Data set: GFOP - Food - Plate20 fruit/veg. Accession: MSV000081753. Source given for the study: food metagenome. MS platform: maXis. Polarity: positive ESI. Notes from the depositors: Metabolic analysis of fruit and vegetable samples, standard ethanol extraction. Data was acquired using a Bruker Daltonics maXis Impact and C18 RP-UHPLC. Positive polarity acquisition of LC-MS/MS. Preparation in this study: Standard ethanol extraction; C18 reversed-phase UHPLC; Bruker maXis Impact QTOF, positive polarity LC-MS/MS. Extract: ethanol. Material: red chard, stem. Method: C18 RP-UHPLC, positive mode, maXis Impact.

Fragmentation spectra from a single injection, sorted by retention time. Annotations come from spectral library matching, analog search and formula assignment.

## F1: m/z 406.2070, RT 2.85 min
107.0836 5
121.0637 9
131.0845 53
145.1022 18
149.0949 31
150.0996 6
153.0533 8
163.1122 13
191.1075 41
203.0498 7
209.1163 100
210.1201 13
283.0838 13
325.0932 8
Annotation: Ion C18H32NO9+, likely [M+NH4]+ of C18H28O9; structure open. Class: Fatty Acyls.
Assigned peaks: 107.0836: C8H11+ | 121.0637: C8H9O+ | 131.0845: C10H11+ | 149.0949: C10H13O+ | 153.0533: C8H9O3+ | 209.1163: C12H17O3+
Ranked candidates for C18H28O9 [M+NH4]+: CC=CC(CC1C(=O)CCC1CC(=O)O)OC1OC(CO)C(O)C(O)C1O (0.14) | beta-Glucopyranosyl-11-hydroxyjasmonic acid, CC(C=CCC1C(=O)CCC1CC(=O)O)OC1OC(CO)C(O)C(O)C1O (0.14) | O=C(O)CC1CCC(=O)C1CCC=CCOC1OC(CO)C(O)C(O)C1O (0.09) | O=C(O)CC1CCC(=O)C1CC=CCCOC1C(CO)OC(O)C(O)C1O (0.05) | something else (0.58)

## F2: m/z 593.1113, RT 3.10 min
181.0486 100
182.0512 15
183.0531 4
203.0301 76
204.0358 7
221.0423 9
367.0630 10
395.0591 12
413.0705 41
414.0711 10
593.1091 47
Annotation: Ion C24H26NaO16+, likely [M+Na]+ of C24H26O16; structure open.
Assigned peaks: 181.0486: C9H9O4+ | 203.0301: C9H8NaO4+ | 395.0591: C17H15O11+ | 413.0705: C17H17O12+ | 593.1091: precursor
Ranked candidates for C24H26O16 [M+Na]+: COc1cc(C(=O)OC(C(=O)O)C(O)C(O)C(OC(=O)c2cc(OC)c(O)c(OC)c2)C(=O)O)cc(OC)c1O (in silico) (0.16) | something else (0.84)

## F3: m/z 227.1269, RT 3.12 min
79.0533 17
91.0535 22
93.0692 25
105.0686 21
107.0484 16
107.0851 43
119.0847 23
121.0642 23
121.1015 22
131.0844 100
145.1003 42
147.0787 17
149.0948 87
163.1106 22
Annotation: [M+H]+ of 12-hydroxyjasmonic acid (C12H18O4); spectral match. O=C(O)CC1CCC(=O)C1CC=CCCO.
Assigned peaks: 79.0533: C6H7+ | 91.0535: C7H7+ | 93.0692: C7H9+ | 105.0686: C8H9+ | 107.0484: C7H7O+ | 107.0851: C8H11+ | 119.0847: C9H11+ | 121.0642: C8H9O+ | 121.1015: C9H13+ | 131.0844: C10H11+ | 145.1003: C11H13+ | 147.0787: C10H11O+ | 149.0948: C10H13O+ | 163.1106: C11H15O+

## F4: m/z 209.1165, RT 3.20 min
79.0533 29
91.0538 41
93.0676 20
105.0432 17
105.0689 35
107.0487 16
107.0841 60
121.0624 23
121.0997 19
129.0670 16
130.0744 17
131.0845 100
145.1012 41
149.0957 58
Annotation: Ion formula C12H17O3+; adduct and structure open.
Assigned peaks: 79.0533: C6H7+ | 91.0538: C7H7+ | 105.0689: C8H9+ | 107.0487: C7H7O+ | 107.0841: C8H11+ | 121.0997: C9H13+ | 131.0845: C10H11+ | 145.1012: C11H13+ | 149.0957: C10H13O+

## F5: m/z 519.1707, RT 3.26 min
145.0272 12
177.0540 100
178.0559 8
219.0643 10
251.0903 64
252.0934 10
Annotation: Ion formula C22H31O14+; adduct and structure open.
Assigned peaks: 145.0272: C9H5O2+ | 177.0540: C10H9O3+ | 219.0643: C12H11O4+ | 251.0903: C13H15O5+

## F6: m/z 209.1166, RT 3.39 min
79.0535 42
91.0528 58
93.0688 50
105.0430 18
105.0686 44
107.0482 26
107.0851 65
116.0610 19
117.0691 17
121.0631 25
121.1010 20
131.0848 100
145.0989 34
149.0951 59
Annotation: Ion formula C12H17O3+; adduct and structure open.
Assigned peaks: 79.0535: C6H7+ | 91.0528: C7H7+ | 93.0688: C7H9+ | 105.0686: C8H9+ | 107.0482: C7H7O+ | 107.0851: C8H11+ | 117.0691: C9H9+ | 121.0631: C8H9O+ | 121.1010: C9H13+ | 131.0848: C10H11+ | 145.0989: C11H13+ | 149.0951: C10H13O+

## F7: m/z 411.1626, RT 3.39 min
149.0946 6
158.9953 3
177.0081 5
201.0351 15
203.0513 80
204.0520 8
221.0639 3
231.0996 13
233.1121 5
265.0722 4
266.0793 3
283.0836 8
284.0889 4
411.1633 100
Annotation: Ion C18H28NaO9+, likely [M+Na]+ of C18H28O9; structure open.
Assigned peaks: 149.0946: C10H13O+ | 201.0351: C6H10NaO6+ | 203.0513: C6H12NaO6+ | 221.0639: C8H13O7+ | 233.1121: C12H18NaO3+ | 411.1633: precursor

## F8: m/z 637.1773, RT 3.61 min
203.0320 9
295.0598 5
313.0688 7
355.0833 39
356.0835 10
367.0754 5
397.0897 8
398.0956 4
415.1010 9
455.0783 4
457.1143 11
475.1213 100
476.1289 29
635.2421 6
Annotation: Ion C29H33O16+, likely [M+H]+ of C29H32O16; structure open.
Assigned peaks: 203.0320: C11H7O4+ | 295.0598: C17H11O5+ | 313.0688: C17H13O6+ | 355.0833: C12H19O12+ | 367.0754: C20H15O7+ | 397.0897: C21H17O8+ | 415.1010: C21H19O9+ | 457.1143: C16H25O15+ | 475.1213: C23H23O11+

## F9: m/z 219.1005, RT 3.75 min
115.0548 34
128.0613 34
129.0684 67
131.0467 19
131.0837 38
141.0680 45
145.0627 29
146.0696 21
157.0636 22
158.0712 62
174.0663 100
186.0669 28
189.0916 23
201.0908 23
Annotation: Ion formula C13H15O3+; adduct and structure open.
Assigned peaks: 129.0684: C10H9+ | 131.0837: C10H11+ | 141.0680: C11H9+ | 145.0627: C10H9O+ | 157.0636: C11H9O+ | 201.0908: C13H13O2+

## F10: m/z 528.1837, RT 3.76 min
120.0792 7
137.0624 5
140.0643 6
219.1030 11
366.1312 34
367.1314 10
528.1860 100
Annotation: Unassigned.

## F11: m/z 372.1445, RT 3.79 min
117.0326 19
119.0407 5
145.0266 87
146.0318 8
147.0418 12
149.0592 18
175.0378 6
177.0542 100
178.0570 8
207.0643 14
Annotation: Ion formula C20H22NO6+; adduct and structure open.
Assigned peaks: 117.0326: C8H5O+ | 145.0266: C9H5O2+ | 147.0418: C9H7O2+ | 149.0592: C9H9O2+ | 175.0378: C10H7O3+ | 177.0542: C10H9O3+ | 207.0643: C11H11O4+

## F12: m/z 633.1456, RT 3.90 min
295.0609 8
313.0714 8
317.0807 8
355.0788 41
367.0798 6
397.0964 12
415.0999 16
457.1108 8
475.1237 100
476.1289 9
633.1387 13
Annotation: Not annotated.

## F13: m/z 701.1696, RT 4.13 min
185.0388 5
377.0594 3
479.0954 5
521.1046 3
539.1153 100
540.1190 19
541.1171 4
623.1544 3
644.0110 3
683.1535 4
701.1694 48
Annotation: Ion C31H34NaO17+, likely [M+Na]+ of C31H34O17; structure open. Class: Flavonoids.

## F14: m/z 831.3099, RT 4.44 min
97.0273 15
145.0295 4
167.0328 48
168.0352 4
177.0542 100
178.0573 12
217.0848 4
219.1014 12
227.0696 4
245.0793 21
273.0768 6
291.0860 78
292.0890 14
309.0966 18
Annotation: No annotation.

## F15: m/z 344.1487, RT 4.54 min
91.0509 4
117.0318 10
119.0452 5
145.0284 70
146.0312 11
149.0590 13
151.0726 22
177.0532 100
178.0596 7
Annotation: Putatively n-feruloyl-3-methoxytyramine (C19H21NO5, [M+H]+): COc1cc(C=CC(O)=NCCc2ccc(O)c(OC)c2)ccc1O.
Assigned peaks: 117.0318: C8H5O+ | 145.0284: C9H5O2+ | 149.0590: C9H9O2+ | 177.0532: C10H9O3+

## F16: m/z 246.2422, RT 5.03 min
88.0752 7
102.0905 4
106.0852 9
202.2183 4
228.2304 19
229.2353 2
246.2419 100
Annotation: Ion formula C14H32NO2+; adduct and structure open.
Assigned peaks: 228.2304: C14H30NO+ | 246.2419: precursor

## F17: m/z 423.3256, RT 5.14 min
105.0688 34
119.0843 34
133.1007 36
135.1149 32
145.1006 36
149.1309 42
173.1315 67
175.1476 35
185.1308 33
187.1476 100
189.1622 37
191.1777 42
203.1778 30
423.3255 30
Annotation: Ion formula C29H43O2+; adduct and structure open.
Assigned peaks: 105.0688: C8H9+ | 119.0843: C9H11+ | 133.1007: C10H13+ | 135.1149: C10H15+ | 145.1006: C11H13+ | 149.1309: C11H17+ | 173.1315: C13H17+ | 175.1476: C13H19+ | 185.1308: C14H17+ | 187.1476: C14H19+ | 189.1622: C14H21+ | 191.1777: C14H23+ | 203.1778: C15H23+ | 423.3255: precursor

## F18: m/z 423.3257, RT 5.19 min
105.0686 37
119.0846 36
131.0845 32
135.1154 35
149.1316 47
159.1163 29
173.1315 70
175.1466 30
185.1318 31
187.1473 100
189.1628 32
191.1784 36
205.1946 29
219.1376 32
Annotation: Ion formula C29H43O2+; adduct and structure open. Possibly formed in the source.
Assigned peaks: 105.0686: C8H9+ | 119.0846: C9H11+ | 131.0845: C10H11+ | 135.1154: C10H15+ | 149.1316: C11H17+ | 159.1163: C12H15+ | 173.1315: C13H17+ | 175.1466: C13H19+ | 185.1318: C14H17+ | 187.1473: C14H19+ | 189.1628: C14H21+ | 191.1784: C14H23+ | 205.1946: C15H25+ | 219.1376: C14H19O2+

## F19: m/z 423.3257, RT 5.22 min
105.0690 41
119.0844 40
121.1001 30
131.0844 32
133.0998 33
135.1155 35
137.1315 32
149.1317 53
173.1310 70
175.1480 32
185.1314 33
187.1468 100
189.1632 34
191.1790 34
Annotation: Ion formula C29H43O2+; adduct and structure open. Possibly formed in the source.
Assigned peaks: 105.0690: C8H9+ | 119.0844: C9H11+ | 121.1001: C9H13+ | 131.0844: C10H11+ | 133.0998: C10H13+ | 135.1155: C10H15+ | 137.1315: C10H17+ | 149.1317: C11H17+ | 173.1310: C13H17+ | 175.1480: C13H19+ | 185.1314: C14H17+ | 187.1468: C14H19+ | 189.1632: C14H21+ | 191.1790: C14H23+

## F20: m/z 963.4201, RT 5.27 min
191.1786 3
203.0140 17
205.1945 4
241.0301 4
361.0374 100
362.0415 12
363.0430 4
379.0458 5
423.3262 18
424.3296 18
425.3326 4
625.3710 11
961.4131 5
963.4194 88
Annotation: Ion C46H68NaO20+, likely [M+Na]+ of C46H68O20; structure open.
Assigned peaks: 203.0140: C5H8NaO7+ | 205.1945: C15H25+
Ranked candidates for C46H68O20 [M+Na]+: Betavulgaroside VIII, C=C1CCC2(C(=O)OC3OC(CO)C(O)C(O)C3O)CCC3(C)C(=CCC4C5(C)CCC(OC6OC(C(=O)O)C(O)C(OC(OCC(=O)O)C(O)C(=O)O)C6O)C(C)(C)C5CCC43C)C2C1 (0.50) | something else (0.50)

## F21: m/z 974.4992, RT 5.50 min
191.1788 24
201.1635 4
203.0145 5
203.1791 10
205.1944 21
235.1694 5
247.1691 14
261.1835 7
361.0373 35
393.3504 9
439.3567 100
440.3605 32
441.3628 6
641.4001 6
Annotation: [M+NH4]+ of C47H72O20: Betavulgaroside III, CC1(C)CCC2(C(=O)OC3OC(CO)C(O)C(O)C3O)CCC3(C)C(=CCC4C5(C)CCC(OC6OC(C(=O)O)C(O)C(OC(OCC(=O)O)C(O)C(=O)O)C6O)C(C)(C)C5CCC43C)C2C1, or an isomer much like it.
Assigned peaks: 191.1788: C14H23+ | 201.1635: C15H21+ | 203.1791: C15H23+ | 205.1944: C15H25+ | 235.1694: C15H23O2+ | 247.1691: C16H23O2+ | 261.1835: C17H25O2+ | 361.0373: C13H13O12+ | 393.3504: C29H45+ | 439.3567: C30H47O2+ | 641.4001: C38H57O8+
Ranked candidates for C47H72O20 [M+NH4]+: Betavulgaroside III, CC1(C)CCC2(C(=O)OC3OC(CO)C(O)C(O)C3O)CCC3(C)C(=CCC4C5(C)CCC(OC6OC(C(=O)O)C(O)C(OC(OCC(=O)O)C(O)C(=O)O)C6O)C(C)(C)C5CCC43C)C2C1 (0.45) | something else (0.55)

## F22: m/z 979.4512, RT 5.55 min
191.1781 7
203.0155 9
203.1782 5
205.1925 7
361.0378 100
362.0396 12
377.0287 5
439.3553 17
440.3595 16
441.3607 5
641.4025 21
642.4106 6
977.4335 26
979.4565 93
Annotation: Unknown.

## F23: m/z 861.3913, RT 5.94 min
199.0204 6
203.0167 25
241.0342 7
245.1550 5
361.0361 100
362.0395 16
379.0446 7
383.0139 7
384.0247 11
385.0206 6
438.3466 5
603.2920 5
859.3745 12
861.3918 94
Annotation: No confident match or formula.

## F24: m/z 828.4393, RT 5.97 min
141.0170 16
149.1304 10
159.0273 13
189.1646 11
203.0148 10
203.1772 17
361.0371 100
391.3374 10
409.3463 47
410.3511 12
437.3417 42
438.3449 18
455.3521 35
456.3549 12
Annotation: Ion formula C41H66NO16+; adduct and structure open.
Assigned peaks: 141.0170: C6H5O4+ | 149.1304: C11H17+ | 159.0273: C6H7O5+ | 203.1772: C15H23+ | 361.0371: C13H13O12+ | 391.3374: C22H47O5+ | 409.3463: C29H45O+

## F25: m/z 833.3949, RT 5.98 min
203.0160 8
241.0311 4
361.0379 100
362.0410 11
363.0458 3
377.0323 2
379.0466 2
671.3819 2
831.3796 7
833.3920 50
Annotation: Ion C41H62NaO16+, likely [M+Na]+ of C41H62O16; structure open. Class: Prenol lipids.
Ranked candidates for C41H62O16 [M+Na]+: Betavulgaroside VII, CC1(C)CCC2(C(=O)O)CCC3(C)C(=CCC4C5(C)CCC(OC6OC(C(=O)O)C(O)C(OC(OCC(=O)O)C(O)C(=O)O)C6O)C(C)(CO)C5CCC43C)C2C1 (0.45) | something else (0.55)

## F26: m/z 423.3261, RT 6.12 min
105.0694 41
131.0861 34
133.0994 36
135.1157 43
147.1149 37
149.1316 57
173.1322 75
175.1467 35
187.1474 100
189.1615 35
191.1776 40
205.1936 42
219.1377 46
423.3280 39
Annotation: Ion formula C29H43O2+; adduct and structure open.
Assigned peaks: 105.0694: C8H9+ | 133.0994: C10H13+ | 135.1157: C10H15+ | 147.1149: C11H15+ | 149.1316: C11H17+ | 173.1322: C13H17+ | 175.1467: C13H19+ | 187.1474: C14H19+ | 189.1615: C14H21+ | 191.1776: C14H23+ | 205.1936: C15H25+ | 219.1377: C14H19O2+

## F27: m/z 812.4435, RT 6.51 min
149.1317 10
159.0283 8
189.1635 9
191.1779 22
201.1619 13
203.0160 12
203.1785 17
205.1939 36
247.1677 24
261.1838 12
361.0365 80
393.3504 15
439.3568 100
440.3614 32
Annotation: Ion C41H66NO15+, likely [M+NH4]+ of C41H62O15; structure open.
Assigned peaks: 149.1317: C11H17+ | 159.0283: C6H7O5+ | 189.1635: C14H21+ | 191.1779: C14H23+ | 201.1619: C15H21+ | 203.0160: C7H7O7+ | 203.1785: C15H23+ | 205.1939: C15H25+ | 247.1677: C16H23O2+ | 261.1838: C17H25O2+ | 361.0365: C13H13O12+ | 393.3504: C29H45+ | 439.3568: C30H47O2+
Ranked candidates for C41H62O15 [M+NH4]+: Betavulgaroside IV, CC1(C)CCC2(C(=O)O)CCC3(C)C(=CCC4C5(C)CCC(OC6OC(C(=O)O)C(O)C(OC(OCC(=O)O)C(O)C(=O)O)C6O)C(C)(C)C5CCC43C)C2C1 (0.48) | CC1C(OC2OC(C(=O)O)C(O)C(O)C2OC2OC(C(=O)O)C(O)C(O)C2O)CCC2(C)C1CCC1(C)C2CC=C2C3CC(C)(C(=O)O)CCC3(C)CCC21C (0.09) | something else (0.43)

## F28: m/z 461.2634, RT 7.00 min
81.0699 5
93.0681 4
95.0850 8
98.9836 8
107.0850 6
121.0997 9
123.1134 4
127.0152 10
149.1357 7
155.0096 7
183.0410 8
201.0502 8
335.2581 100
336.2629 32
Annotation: Ion C23H42O7P+, likely [M+H]+ of C23H41O7P; structure open.
Assigned peaks: 81.0699: C6H9+ | 93.0681: C7H9+ | 95.0850: C7H11+ | 98.9836: H4O4P+ | 107.0850: C8H11+ | 121.0997: C9H13+ | 127.0152: C2H8O4P+ | 155.0096: C3H8O5P+ | 183.0410: C5H12O5P+ | 201.0502: C5H14O6P+ | 335.2581: C21H35O3+
Ranked candidates for C23H41O7P [M+H]+: CCC=CCC=CCC=CCCCCCCCC(=O)OCC(O)COP(=O)(O)OCC (0.44) | CCC=CCC=CCC=CCCCCCCCC(=O)OC(CO)COP(=O)(O)OCC (in silico) (0.04) | something else (0.52)

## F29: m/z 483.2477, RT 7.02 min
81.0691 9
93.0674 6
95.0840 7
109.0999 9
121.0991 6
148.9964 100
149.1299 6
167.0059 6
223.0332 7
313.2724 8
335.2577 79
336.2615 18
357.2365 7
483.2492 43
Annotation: Ion C23H41NaO7P+, likely [M+Na]+ of C23H41O7P; structure open. Class: Glycerophospholipids.
Assigned peaks: 81.0691: C6H9+ | 95.0840: C7H11+ | 109.0999: C8H13+ | 148.9964: C2H7NaO4P+ | 167.0059: C2H9NaO5P+ | 313.2724: C19H37O3+ | 335.2577: C21H35O3+ | 483.2492: precursor
Ranked candidates for C23H41O7P [M+Na]+: CCC=CCC=CCC=CCCCCCCCC(=O)OCC(O)COP(=O)(O)OCC (0.43) | CCC=CCC=CCC=CCCCCCCCC(=O)OC(CO)COP(=O)(O)OCC (in silico) (0.03) | something else (0.54)

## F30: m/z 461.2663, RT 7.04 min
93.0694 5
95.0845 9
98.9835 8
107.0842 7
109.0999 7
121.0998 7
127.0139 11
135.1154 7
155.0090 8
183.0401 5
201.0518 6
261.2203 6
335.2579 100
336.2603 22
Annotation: Ion C23H42O7P+, likely [M+H]+ of C23H41O7P; structure open.
Assigned peaks: 93.0694: C7H9+ | 95.0845: C7H11+ | 98.9835: H4O4P+ | 107.0842: C8H11+ | 109.0999: C8H13+ | 121.0998: C9H13+ | 127.0139: C2H8O4P+ | 135.1154: C10H15+ | 155.0090: C3H8O5P+ | 183.0401: C5H12O5P+ | 261.2203: C18H29O+ | 335.2579: C21H35O3+
Ranked candidates for C23H41O7P [M+H]+: CCC=CCC=CCC=CCCCCCCCC(=O)OCC(O)COP(=O)(O)OCC (0.44) | CCC=CCC=CCC=CCCCCCCCC(=O)OC(CO)COP(=O)(O)OCC (in silico) (0.04) | something else (0.52)

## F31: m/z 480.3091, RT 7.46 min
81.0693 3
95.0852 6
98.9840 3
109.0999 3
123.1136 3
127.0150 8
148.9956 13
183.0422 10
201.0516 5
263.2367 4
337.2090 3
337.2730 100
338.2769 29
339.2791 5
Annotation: Ion C23H47NO7P+, likely [M+NH4]+ of C23H43O7P; structure open.
Assigned peaks: 95.0852: C7H11+ | 127.0150: C2H8O4P+ | 183.0422: C12H7O2+ | 337.2730: C21H37O3+
Ranked candidates for C23H43O7P [M+NH4]+: CCCCCC=CCC=CCCCCCCCC(=O)OCC(O)COP(=O)(O)OCC (0.45) | CCCCCC=CCC=CCCCCCCCC(=O)OCC(O)COP(=O)(OC)OC (in silico) (0.06) | something else (0.49)

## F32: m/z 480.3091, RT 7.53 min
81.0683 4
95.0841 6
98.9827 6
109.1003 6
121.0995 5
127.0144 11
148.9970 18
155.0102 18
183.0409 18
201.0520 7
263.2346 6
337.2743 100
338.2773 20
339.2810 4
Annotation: Ion formula C23H47NO7P+; adduct and structure open.
Assigned peaks: 81.0683: C6H9+ | 95.0841: C7H11+ | 98.9827: H4O4P+ | 109.1003: C8H13+ | 121.0995: C9H13+ | 127.0144: C2H8O4P+ | 155.0102: C3H8O5P+ | 183.0409: C5H12O5P+ | 263.2346: C18H31O+

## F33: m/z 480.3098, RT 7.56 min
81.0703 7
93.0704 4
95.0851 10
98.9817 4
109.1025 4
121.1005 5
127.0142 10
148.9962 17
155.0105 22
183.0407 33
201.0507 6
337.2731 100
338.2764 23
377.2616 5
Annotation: Ion C23H47NO7P+, likely [M+NH4]+ of C23H43O7P; structure open. Class: Glycerophospholipids.
Assigned peaks: 81.0703: C6H9+ | 93.0704: C7H9+ | 95.0851: C7H11+ | 121.1005: C9H13+ | 127.0142: C2H8O4P+ | 183.0407: C5H12O5P+ | 201.0507: C5H14O6P+ | 337.2731: C21H37O3+
Ranked candidates for C23H43O7P [M+NH4]+: CCCCCC=CCC=CCCCCCCCC(=O)OCC(O)COP(=O)(O)OCC (0.45) | CCCCCC=CCC=CCCCCCCCC(=O)OCC(O)COP(=O)(OC)OC (in silico) (0.06) | something else (0.49)
